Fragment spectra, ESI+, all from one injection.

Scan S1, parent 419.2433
133.0865 77 C6H13O3+
177.1107 43 C8H17O4+
239.1497 179 C10H23O6+ (loss of C9H17NaS)
339.2859 999 C19H40NaO3+ (loss of SO3)
340.2903 196
419.2419 67 C19H40NaO6S+ (precursor)
Assignment: Ion C19H40NaO6S+, likely [M+Na]+ of C19H40O6S; structure open. Confidence 0.98. Elutes at 7.0 min.
Chance of each structure for C19H40O6S [M+Na]+: 2-(2-pentadecoxyethoxy)ethyl hydrogen sulfate, CCCCCCCCCCCCCCCOCCOCCOS(=O)(=O)O: 0.20; 1,3-bis(2-ethylhexoxy)propan-2-yl hydrogen sulfate, CCCCC(CC)COCC(COCC(CC)CCCC)OS(=O)(=O)O: 0.07; [(2R)-3-hexadecoxy-2-hydroxypropyl] hydrogen sulfate, CCCCCCCCCCCCCCCCOCC(O)COS(=O)(=O)O: 0.06; 1,3-bis(6-methylheptoxy)propan-2-yl hydrogen sulfate, CC(C)CCCCCOCC(COCCCCCC(C)C)OS(=O)(=O)O: 0.05; none of these: 0.62

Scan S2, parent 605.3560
133.0856 138 C6H13O3+
177.1087 58
221.1431 56
243.2313 107 C15H31O2+
287.2615 63
525.4028 999 C27H57O9+ (loss of SO3)
526.4067 264
527.4081 55
Assignment: Ion C27H57O12S+, likely [M+H]+ of C27H56O12S; structure open. Confidence 0.95. Elutes at 5.7 min.
Chance of each structure for C27H56O12S [M+H]+: CCCCCCCCCCCOCCOCCOCCOCCOCCOCCOCCOCCOS(=O)(=O)O (in silico): 0.22; none of these: 0.78

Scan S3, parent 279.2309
81.0692 39 C6H9+ (loss of C12H22O2)
94.0770 15
95.0853 178 C7H11+ (loss of C11H20O2)
97.0961 18
105.0656 18
109.1008 94 C8H13+ (loss of C10H18O2)
119.0848 12 C9H11+ (loss of C9H20O2)
121.1014 21 C9H13+ (loss of C9H18O2)
123.1161 60 C9H15+ (loss of C9H16O2)
133.0989 13
137.1313 50 C10H17+ (loss of C8H14O2)
138.1392 18
147.1194 19
149.0954 13 C10H13O+ (loss of C8H18O)
149.1383 27
151.1467 55 C11H19+ (loss of C7H12O2)
152.1163 13
161.1350 21
163.1115 22 C11H15O+ (loss of C7H16O)
163.1590 18
167.1069 29 C10H15O2+ (loss of C8H16)
173.1294 27
177.1254 24
177.1608 20
181.1202 32
187.1471 22
191.1465 19
195.1422 37
205.1534 22
209.1532 48 C13H21O2+ (loss of C5H10)
223.1692 38 C14H23O2+ (loss of C4H8)
243.2058 15
261.2259 60
262.2160 14
277.2194 50
279.2333 999 C18H31O2+ (precursor)
Assignment: Ion formula C18H31O2+; adduct and structure open. Confidence 1.00. Elutes at 5.9 min.

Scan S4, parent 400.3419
85.0267 31
159.1243 18
281.2416 27
283.2632 366 C18H35O2+ (loss of C5H11NO2)
284.2636 18
296.2945 110 C19H38NO+ (loss of C4H8O3)
297.2947 27
341.2682 36 C20H37O4+ (loss of C3H9N)
400.3409 999 C23H46NO4+ (precursor)
Assignment: Ion formula C23H46NO4+; adduct and structure open. Confidence 0.94. Elutes at 6.4 min.

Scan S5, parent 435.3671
89.0605 120
97.1008 20 C7H13+
111.1142 19
113.1334 22 C8H17+
117.0887 18
133.0869 287
151.0951 38 C6H15O4+
177.1111 156
195.1211 34 C8H19O5+
197.2292 53
221.1387 21
239.1492 443 C10H23O6+ (loss of C14H28)
240.1528 46
241.2532 31
285.2786 89
286.2806 32
329.3064 51
435.3669 999 C24H51O6+ (precursor)
Assignment: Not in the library, but it fragments like Laureth-5 (CCCCCCCCCCCCOCCOCCOCCOCCOCCO) offset by +28.0313 = +C2H4. (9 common, 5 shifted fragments) Formula C24H50O6, [M+H]+. Suggests C2H4 more (chain two carbons longer, or two methyls). The scaffold is a hypothesis. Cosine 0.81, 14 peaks. Elutes at 7.4 min.

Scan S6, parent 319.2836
89.0602 298
95.0830 64
120.9574 111
125.1332 120 C9H17+ (loss of C9H22O4)
127.1500 126
133.0894 272
134.0924 103
151.0970 999 C6H15O4+ (loss of C12H24)
152.0950 174
167.1472 103
213.2294 116
235.1271 94
237.1034 67
257.2400 92
276.1555 81
301.2175 133
319.2867 543 C18H39O4+ (precursor)
Assignment: Ion C18H39O4+, likely [M+H]+ of C18H38O4; structure open. Class: Organooxygen compounds. Confidence 0.98. Elutes at 5.7 min.
Chance of each structure for C18H38O4 [M+H]+: Triethylene Glycol Monododecyl Ether, CCCCCCCCCCCCOCCOCCOCCO: 0.30; 2-[2-(2-dodecan-2-yloxyethoxy)ethoxy]ethanol, CCCCCCCCCCC(C)OCCOCCOCCO: 0.04; none of these: 0.66

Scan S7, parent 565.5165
97.1010 46 C7H13+
125.0986 43
135.1166 40 C10H15+
149.1327 58 C11H17+
167.1435 51 C11H19O+
185.1528 79 C11H21O2+
195.1726 46 C13H23O+
199.1695 46 C12H23O2+
247.2402 210 C18H31+
265.2518 999 C18H33O+
266.2557 254
267.2541 41
283.2630 835 C18H35O2+
284.2664 140
529.4995 76 C36H65O2+ (loss of 2 H2O)
547.5087 57 C36H67O3+ (loss of H2O)
Assignment: Ion formula C36H69O4+; adduct and structure open. Class: Fatty Acyls. Confidence 1.00. Elutes at 7.8 min.

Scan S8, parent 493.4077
89.0599 225
97.0983 25
107.0732 28
111.1185 26
133.0864 393
177.1122 256
178.1194 65
195.1218 54 C8H19O5+
211.2442 30
221.1398 94
239.1434 23
255.2652 29
265.1623 42 C12H25O6+
283.1741 549 C12H27O7+
284.1754 132
299.2948 168 C19H39O2+ (loss of C8H18O5)
300.2963 49
343.3203 71 C21H43O3+ (loss of C6H14O4)
344.3287 24
449.3772 48
493.4106 999 C27H57O7+ (precursor)
Assignment: Ion C27H57O7+, likely [M+H]+ of C27H56O7; structure open. Class: Organooxygen compounds. Confidence 0.98. Elutes at 7.7 min.
Chance of each structure for C27H56O7 [M+H]+: CCCCCCCCCCCCCCCOCCOCCOCCOCCOCCOCCO: 0.45; CC(C)CCCC(C)CCCC(C)CCOCCOCCOCCOCCOCCOCCO: 0.04; none of these: 0.51

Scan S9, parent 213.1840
85.0632 196
85.1050 179
86.1018 227
87.0775 150
95.0880 131
97.0653 162 C6H9O+ (loss of C7H16O)
97.0997 497 C7H13+ (loss of C6H12O2)
121.0997 199
125.0956 236 C8H13O+ (loss of C5H12O)
139.1178 253
177.1632 996 C13H21+ (loss of 2 H2O)
178.1597 79
195.1734 659 C13H23O+ (loss of H2O)
195.9292 62
196.0388 68
196.1775 165
196.7794 62
213.1865 999 C13H25O2+ (precursor)
Assignment: Ion C13H25O2+, likely [M+H]+ of C13H24O2; structure open. Confidence 0.94. Elutes at 6.2 min.
Chance of each structure for C13H24O2 [M+H]+: delta-Tridecalactone, CCCCCCCCC1CCCC(=O)O1: 0.12; 5-nonyloxolan-2-one, CCCCCCCCCC1CCC(=O)O1: 0.05; 10-Methyldodecan-4-olide, CCC(C)CCCCCC1CCC(=O)O1: 0.04; none of these: 0.79

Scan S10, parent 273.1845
123.1171 50 C9H15+ (loss of C9H10O2)
141.1134 38
152.0624 50
157.0981 44
166.0172 40
175.1141 32
184.1191 48
187.1501 60
213.1642 21 C16H21+ (loss of C2H4O2)
219.2120 76
225.1248 24
227.1270 39
227.1752 38
240.1618 48
241.1566 37 C17H21O+ (loss of CH4O)
247.2064 40
255.1736 510 C18H23O+ (loss of H2O)
255.2262 51
256.1767 138
257.2116 115
265.2247 40
273.1850 999 C18H25O2+ (precursor)
Assignment: Ion C18H25O2+, likely [M+H]+ of C18H24O2; structure open. Confidence 0.95. Elutes at 6.3 min.
Chance of each structure for C18H24O2 [M+H]+: Galaxolidone, CC1COC(=O)c2cc3c(cc21)C(C)(C)C(C)C3(C)C: 0.39; none of these: 0.61

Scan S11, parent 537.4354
89.0597 276
111.1166 32 C8H15+
117.0931 34
133.0859 660
134.0843 27
177.1113 311
178.1131 45
195.1236 33 C8H19O5+
211.2392 57
221.1359 103
225.0400 31
239.1453 48
255.2691 48 C17H35O+
265.1657 43 C12H25O6+
283.1752 65 C12H27O7+
299.2948 159 C19H39O2+
300.2946 37
309.1957 33
327.2017 485 C14H31O8+
328.2071 103
343.3221 136 C21H43O3+ (loss of C8H18O5)
344.3255 33
355.0684 28
449.3807 41 C25H53O6+ (loss of C4H8O2)
493.4089 56 C27H57O7+ (loss of C2H4O)
535.3487 76
537.4366 999 C29H61O8+ (precursor)
Assignment: Ion C29H61O8+, likely [M+H]+ of C29H60O8; structure open. Class: Organooxygen compounds. Confidence 0.97. Elutes at 7.7 min.
Chance of each structure for C29H60O8 [M+H]+: CCCCCCCCCCCCCCCOCCOCCOCCOCCOCCOCCOCCO: 0.29; none of these: 0.71

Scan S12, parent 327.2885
95.0858 125 C7H11+
97.1010 184 C7H13+
109.1006 107 C8H13+
121.0994 139
125.0986 48
125.1327 48 C9H17+
131.0872 48
135.1173 295 C10H15+ (loss of C10H24O3)
137.1327 91 C10H17+ (loss of C10H22O3)
141.1243 46
143.1093 46
151.1548 56
163.1487 64 C12H19+ (loss of C8H20O3)
167.1409 110
169.1980 44
175.1461 70
179.1840 45
195.1361 45
195.1707 46
212.2343 51
235.2378 46
245.2287 72
247.2420 283 C18H31+ (loss of C2H8O3)
258.9673 51
263.2347 102 C18H31O+ (loss of C2H8O2)
265.2518 999 C18H33O+ (loss of C2H6O2)
266.2538 218
281.2379 42
282.2487 55
283.2659 62
299.1559 44
299.2584 506 C18H35O3+ (loss of C2H4)
300.2594 106
309.2784 74 C20H37O2+ (loss of H2O)
311.2838 62
327.2856 317 C20H39O3+ (precursor)
Assignment: Ion formula C20H39O3+; adduct and structure open. Confidence 0.99. Elutes at 7.8 min.

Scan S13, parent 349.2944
83.0826 46
89.0597 113
107.0701 55 C4H11O3+
121.1030 55
133.0844 205
135.0986 46
151.0928 33
155.1761 31
175.1104 32
176.8678 50
177.1096 227
189.1255 34
195.1222 419 C8H19O5+ (loss of C11H22)
196.1174 39
197.1320 55
199.2064 56 C13H27O+ (loss of C6H14O4)
227.2048 79
243.2309 149 C15H31O2+ (loss of C4H10O3)
244.2408 25
259.2017 37
282.2560 37
304.1957 39
330.2118 35
332.1948 22
349.2971 999 C19H41O5+ (precursor)
Assignment: Ion C19H41O5+, likely [M+H]+ of C19H40O5; structure open. Confidence 0.96. Elutes at 6.3 min.
Chance of each structure for C19H40O5 [M+H]+: 2-[2-[2-(2-undecoxyethoxy)ethoxy]ethoxy]ethanol, CCCCCCCCCCCOCCOCCOCCOCCO: 0.29; 2-[2-[2-(2-undecan-5-yloxyethoxy)ethoxy]ethoxy]ethanol, CCCCCCC(CCCC)OCCOCCOCCOCCO: 0.08; 2-[2-[2-[2-(3-methyldecoxy)ethoxy]ethoxy]ethoxy]ethanol, CCCCCCCC(C)CCOCCOCCOCCOCCO: 0.05; 2-[2-[2-[2-(2-methyldecoxy)ethoxy]ethoxy]ethoxy]ethanol, CCCCCCCCC(C)COCCOCCOCCOCCO: 0.05; none of these: 0.53

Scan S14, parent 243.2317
129.0921 23 C7H13O2+ (loss of C8H18)
193.2000 28
215.1998 510 C13H27O2+ (loss of C2H4)
216.2049 31
233.2068 52
243.2314 999 C15H31O2+ (precursor)
Assignment: Ion C15H31O2+, likely [M+H]+ of C15H30O2; structure open. Confidence 0.94. Elutes at 7.9 min.
Chance of each structure for C15H30O2 [M+H]+: Ethyl tridecanoate, CCCCCCCCCCCCC(=O)OCC: 0.36; none of these: 0.64

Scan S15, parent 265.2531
83.0840 14
83.1011 11
95.0864 66 C7H11+ (loss of C11H22O)
97.0649 8 C6H9O+ (loss of C12H24)
97.1012 16 C7H13+ (loss of C11H20O)
99.0852 7
107.0871 18
109.0993 26
111.1162 17 C8H15+ (loss of C10H18O)
112.1205 14
121.0976 23
123.1169 20 C9H15+ (loss of C9H18O)
135.1157 38 C10H15+ (loss of C8H18O)
136.1164 16
137.1292 7
139.1097 23
139.1456 6
147.1189 16
149.1325 13 C11H17+ (loss of C7H16O)
151.1488 9 C11H19+ (loss of C7H14O)
154.1350 7
163.1483 11 C12H19+ (loss of C6H14O)
165.1627 15 C12H21+ (loss of C6H12O)
166.1679 7
171.1334 10
175.1300 11
177.1654 14
191.1794 10 C14H23+ (loss of C4H10O)
203.1775 7 C15H23+ (loss of C3H10O)
217.1991 19
219.1070 12
233.1887 8
235.2020 18
247.2419 149 C18H31+ (loss of H2O)
248.2499 23
265.2531 999 C18H33O+ (precursor)
Assignment: Ion formula C18H33O+; adduct and structure open. Possibly formed in the source. Confidence 1.00. Elutes at 7.8 min.

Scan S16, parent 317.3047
89.0593 232
107.0696 999 C4H11O3+
108.0769 51
111.1146 41
317.3030 152 C19H41O3+ (precursor)
Assignment: Ion C19H41O3+, likely [M+H]+ of C19H40O3; structure open. Confidence 0.98. Elutes at 7.8 min.
Chance of each structure for C19H40O3 [M+H]+: 2-(2-pentadecoxyethoxy)ethanol, CCCCCCCCCCCCCCCOCCOCCO: 0.50; 2-[2-(3,7,11-trimethyldodecoxy)ethoxy]ethanol, CC(C)CCCC(C)CCCC(C)CCOCCOCCO: 0.04; none of these: 0.46

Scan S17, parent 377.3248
89.0584 182
97.1019 30 C7H13+
107.0705 29 C4H11O3+
127.1498 35
133.0858 192
177.1108 169
183.2110 53 C13H27+ (loss of C8H18O5)
195.1227 662 C8H19O5+ (loss of C13H26)
196.1275 97
271.2608 50 C17H35O2+ (loss of C4H10O3)
377.3273 999 C21H45O5+ (precursor)
Assignment: Ion C21H45O5+, likely [M+H]+ of C21H44O5; structure open. Confidence 0.93. Elutes at 7.1 min.
Chance of each structure for C21H44O5 [M+H]+: 2-[2-[2-(2-tridecoxyethoxy)ethoxy]ethoxy]ethanol, CCCCCCCCCCCCCOCCOCCOCCOCCO: 0.43; 2-[2-[2-[2-(11-methyldodecoxy)ethoxy]ethoxy]ethoxy]ethanol, CC(C)CCCCCCCCCCOCCOCCOCCOCCO: 0.05; none of these: 0.52

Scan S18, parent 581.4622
85.1009 16 C6H13+
89.0594 128
97.1021 31 C7H13+
111.1195 27
113.1333 19 C8H17+
117.0934 35
131.0706 15 C6H11O3+
133.0869 346
134.0885 28
141.1647 26 C10H21+
161.1175 25 C8H17O3+
175.0974 22 C8H15O4+
177.1128 353
178.1144 20
179.1277 16 C8H19O4+
211.2421 70 C15H31+
221.1388 129
222.1428 22
239.1474 17 C10H23O6+
255.2663 29 C17H35O+
265.1645 54 C12H25O6+
283.1753 53 C12H27O7+
299.2955 211 C19H39O2+
300.3019 35
309.1863 26
327.2038 68
343.3200 135 C21H43O3+
344.3241 22
353.2137 41 C16H33O8+
371.2294 321 C16H35O9+
372.2332 49
387.3449 25 C23H47O4+ (loss of C8H18O5)
493.4113 32 C27H57O7+ (loss of C4H8O2)
537.4361 35 C29H61O8+ (loss of C2H4O)
579.3991 24
581.4616 999 C31H65O9+ (precursor)
Assignment: Ion C31H65O9+, likely [M+H]+ of C31H64O9; structure open. Class: Organooxygen compounds. Confidence 0.96. Elutes at 7.7 min.
Chance of each structure for C31H64O9 [M+H]+: CCCCCCCCCCCCCCCOCCOCCOCCOCCOCCOCCOCCOCCO: 0.28; none of these: 0.72

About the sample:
Organism or sample type: Homo sapiens
Instrument: maXis
Preparation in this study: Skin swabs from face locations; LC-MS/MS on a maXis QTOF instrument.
This injection: material: facial skin swab; time: day 1, 24 hours after first use; treatment: Colgate facial cleanser
Data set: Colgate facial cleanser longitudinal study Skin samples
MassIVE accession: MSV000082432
